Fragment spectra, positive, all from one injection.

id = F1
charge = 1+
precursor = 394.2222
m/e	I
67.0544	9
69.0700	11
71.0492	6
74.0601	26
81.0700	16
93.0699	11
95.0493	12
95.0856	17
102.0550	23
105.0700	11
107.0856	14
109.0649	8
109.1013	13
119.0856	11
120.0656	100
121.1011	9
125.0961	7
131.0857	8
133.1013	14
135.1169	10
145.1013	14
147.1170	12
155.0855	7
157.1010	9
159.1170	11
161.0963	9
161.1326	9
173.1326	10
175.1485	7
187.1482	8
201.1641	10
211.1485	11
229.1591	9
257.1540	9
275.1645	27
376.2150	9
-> Likely formula C21H31NO6 ([M+H]+, ion C21H32NO6+). RT = 5.0 min

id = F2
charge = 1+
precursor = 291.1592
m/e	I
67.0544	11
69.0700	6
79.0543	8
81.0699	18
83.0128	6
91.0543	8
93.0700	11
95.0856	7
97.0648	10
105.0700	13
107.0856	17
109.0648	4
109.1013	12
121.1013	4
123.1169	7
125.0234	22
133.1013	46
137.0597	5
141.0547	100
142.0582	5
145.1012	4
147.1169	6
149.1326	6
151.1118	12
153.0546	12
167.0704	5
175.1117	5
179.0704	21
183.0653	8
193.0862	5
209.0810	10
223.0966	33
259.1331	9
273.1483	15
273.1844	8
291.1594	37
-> Composition C17H23O4+; not identified further. Likely class: Pyrans. May be an in-source fragment. RT = 5.1 min

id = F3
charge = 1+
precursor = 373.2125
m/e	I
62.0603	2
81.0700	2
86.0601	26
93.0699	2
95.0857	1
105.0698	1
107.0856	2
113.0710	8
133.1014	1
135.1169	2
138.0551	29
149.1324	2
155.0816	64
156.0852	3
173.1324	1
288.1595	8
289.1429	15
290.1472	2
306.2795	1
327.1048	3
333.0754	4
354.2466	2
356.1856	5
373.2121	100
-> Tentative composition C21H29N2O4+. RT = 5.1 min

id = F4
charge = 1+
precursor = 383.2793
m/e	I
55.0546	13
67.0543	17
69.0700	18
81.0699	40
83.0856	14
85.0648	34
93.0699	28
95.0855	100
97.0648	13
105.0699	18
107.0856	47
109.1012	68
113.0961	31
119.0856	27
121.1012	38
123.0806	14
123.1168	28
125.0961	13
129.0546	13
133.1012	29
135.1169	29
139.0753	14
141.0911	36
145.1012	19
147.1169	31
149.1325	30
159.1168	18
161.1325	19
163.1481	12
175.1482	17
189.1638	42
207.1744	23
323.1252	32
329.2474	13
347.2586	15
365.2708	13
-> Likely formula C22H38O5 ([M+H]+, ion C22H39O5+). RT = 5.1 min

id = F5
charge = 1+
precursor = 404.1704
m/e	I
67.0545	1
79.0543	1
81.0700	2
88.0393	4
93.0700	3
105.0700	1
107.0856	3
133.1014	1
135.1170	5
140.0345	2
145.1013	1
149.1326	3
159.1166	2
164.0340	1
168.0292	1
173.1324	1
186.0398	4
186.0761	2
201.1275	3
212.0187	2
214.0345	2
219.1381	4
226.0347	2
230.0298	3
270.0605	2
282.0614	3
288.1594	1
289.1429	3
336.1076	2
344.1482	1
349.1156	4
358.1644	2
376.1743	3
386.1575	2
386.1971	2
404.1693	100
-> Composition C21H26NO7+; not identified further. RT = 5.2 min

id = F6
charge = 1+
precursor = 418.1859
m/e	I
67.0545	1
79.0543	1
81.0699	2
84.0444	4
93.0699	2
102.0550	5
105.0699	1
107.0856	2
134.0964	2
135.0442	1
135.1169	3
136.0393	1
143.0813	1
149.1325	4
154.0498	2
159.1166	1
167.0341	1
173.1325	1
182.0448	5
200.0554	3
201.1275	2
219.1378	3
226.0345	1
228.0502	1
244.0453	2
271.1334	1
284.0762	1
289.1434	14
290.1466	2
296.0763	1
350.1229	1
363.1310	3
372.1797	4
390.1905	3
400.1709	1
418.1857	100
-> Assigned ions: 289.1434 C17H21O4+, 182.0448 C8H8NO4+. Composition C22H28NO7+; not identified further. RT = 5.2 min

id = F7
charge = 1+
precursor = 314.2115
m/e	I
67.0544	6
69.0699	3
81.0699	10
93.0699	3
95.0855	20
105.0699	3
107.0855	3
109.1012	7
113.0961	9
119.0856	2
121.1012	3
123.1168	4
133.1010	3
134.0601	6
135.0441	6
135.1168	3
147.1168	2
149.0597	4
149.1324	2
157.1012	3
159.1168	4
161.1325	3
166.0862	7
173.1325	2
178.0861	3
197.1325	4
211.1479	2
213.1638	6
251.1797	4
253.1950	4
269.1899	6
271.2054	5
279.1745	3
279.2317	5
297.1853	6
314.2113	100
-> Composition C20H28NO2+; not identified further. RT = 5.3 min

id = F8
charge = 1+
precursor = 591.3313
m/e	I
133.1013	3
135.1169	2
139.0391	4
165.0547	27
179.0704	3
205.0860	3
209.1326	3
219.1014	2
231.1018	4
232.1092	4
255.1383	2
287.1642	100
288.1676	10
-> Peaks explained: 287.1642 C18H23O3+, 165.0547 C9H9O3+. Level 4: C36H47O7+. RT = 5.3 min

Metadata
Sample origin: Alternaria
Mass spectrometer: Q Exactive
Preparation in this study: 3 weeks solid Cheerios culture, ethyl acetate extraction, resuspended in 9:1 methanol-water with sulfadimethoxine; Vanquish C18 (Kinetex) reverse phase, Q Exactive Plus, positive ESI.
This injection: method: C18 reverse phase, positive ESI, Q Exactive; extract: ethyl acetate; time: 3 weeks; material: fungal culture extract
Dataset: Chemical and Genetic Fungal Diversity
Tags: LCMS, ALTERNARIA
